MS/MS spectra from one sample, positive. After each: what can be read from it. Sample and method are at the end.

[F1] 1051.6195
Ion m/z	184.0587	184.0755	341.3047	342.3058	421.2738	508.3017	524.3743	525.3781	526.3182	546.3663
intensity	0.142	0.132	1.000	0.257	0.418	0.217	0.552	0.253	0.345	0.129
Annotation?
Ion formula C48H97N2O18P2+; adduct and structure open. Observed at 6.5 min.

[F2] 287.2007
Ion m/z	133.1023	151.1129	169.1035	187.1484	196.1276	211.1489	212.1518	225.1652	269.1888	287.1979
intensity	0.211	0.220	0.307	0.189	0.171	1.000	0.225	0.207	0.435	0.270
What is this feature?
Ion formula C19H27O2+; adduct and structure open. Likely class: Steroids and steroid derivatives. Observed at 4.9 min.
Candidates for C19H26O2 [M+H]+, with the chance of each: 6-Dehydrotestosterone, CC12CCC(=O)C=C1C=CC1C2CCC2(C)C(O)CCC12: 0.22; CC12CCC3C(CC=C4CCC(=O)CC43C)C1CCC2=O: 0.04; CC12CCC3C(CCC45CC(=O)CCC34C5)C1CCC2=O: 0.04; something else: 0.70

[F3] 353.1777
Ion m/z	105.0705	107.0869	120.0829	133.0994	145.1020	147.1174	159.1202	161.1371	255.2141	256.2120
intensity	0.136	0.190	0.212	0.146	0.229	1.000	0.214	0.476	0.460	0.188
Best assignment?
Ion formula C19H29O4S+; adduct and structure open. Likely class: Steroids and steroid derivatives. Observed at 3.3 min.

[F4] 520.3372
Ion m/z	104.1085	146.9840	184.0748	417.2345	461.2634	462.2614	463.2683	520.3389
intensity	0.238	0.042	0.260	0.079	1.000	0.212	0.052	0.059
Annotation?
Ion formula C24H52NNaO7P+; adduct and structure open. Likely class: Glycerophospholipids. Observed at 5.5 min.

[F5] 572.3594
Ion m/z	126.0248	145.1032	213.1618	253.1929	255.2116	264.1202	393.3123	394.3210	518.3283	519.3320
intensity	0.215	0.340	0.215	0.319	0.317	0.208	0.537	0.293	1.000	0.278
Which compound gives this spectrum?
Likely formula C30H53NO7S ([M+H]+, ion C30H54NO7S+). Likely class: Steroids and steroid derivatives. Observed at 5.2 min.
Candidates for C30H53NO7S [M+H]+, with the chance of each: CC(CCC(C)C1CCC2C3C(O)CC4CC(O)CCC4(C)C3CC(O)C12C)C(C)C(=O)NCCS(=O)(=O)O (in silico): 0.11; CC(C)C(CCC(C)C1CCC2C3C(O)CC4CC(O)CCC4(C)C3CC(O)C12C)C(=O)NCCS(=O)(=O)O (in silico): 0.03; something else: 0.86

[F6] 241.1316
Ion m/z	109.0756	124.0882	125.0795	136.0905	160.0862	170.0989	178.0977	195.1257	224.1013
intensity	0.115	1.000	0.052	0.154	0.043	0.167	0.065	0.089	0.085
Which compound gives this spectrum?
Likely formula C10H16N4O3 ([M+H]+, ion C10H17N4O3+). Likely class: Peptidomimetics. Observed at 0.2 min.
Candidates for C10H16N4O3 [M+H]+, with the chance of each: Balenine, Cn1cnc(CC(NC(=O)CCN)C(=O)O)c1: 0.21; something else: 0.79

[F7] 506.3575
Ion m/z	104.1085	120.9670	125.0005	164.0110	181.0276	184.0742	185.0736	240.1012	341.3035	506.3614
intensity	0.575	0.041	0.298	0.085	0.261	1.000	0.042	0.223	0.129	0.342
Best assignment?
Lipid LPC O-18:2 (C26H52NO6P, [M+H]+); chains and positions are not fixed. Observed at 6.2 min.

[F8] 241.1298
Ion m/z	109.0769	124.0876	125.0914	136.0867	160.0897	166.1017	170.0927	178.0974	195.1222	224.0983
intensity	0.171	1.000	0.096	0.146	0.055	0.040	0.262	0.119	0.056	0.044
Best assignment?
Likely formula C10H16N4O3 ([M+H]+, ion C10H17N4O3+). Observed at 0.8 min.
Candidates for C10H16N4O3 [M+H]+, with the chance of each: Balenine, Cn1cnc(CC(NC(=O)CCN)C(=O)O)c1: 0.05; Anserine, Cn1cncc1CC(NC(=O)CCN)C(=O)O: 0.05; 2-(3-aminopropanoylamino)-3-(4H-imidazol-4-yl)butanoic acid, CC(C1C=NC=N1)C(NC(=O)CCN)C(=O)O: 0.05; something else: 0.85

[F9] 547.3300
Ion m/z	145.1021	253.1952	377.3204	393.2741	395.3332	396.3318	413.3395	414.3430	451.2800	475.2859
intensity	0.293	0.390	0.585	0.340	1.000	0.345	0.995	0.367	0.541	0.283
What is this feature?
Likely formula C28H50O8S ([M+H]+, ion C28H51O8S+). Likely class: Steroids and steroid derivatives. Observed at 5.1 min.

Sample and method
Source given for the study: animalia
MS platform: maXis
Preparation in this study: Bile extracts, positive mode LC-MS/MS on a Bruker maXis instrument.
Material: bile
Method: positive mode LC-MS/MS, maXis
Project: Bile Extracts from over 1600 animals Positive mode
Keywords: Bile Acids, Animals, Bile Salts
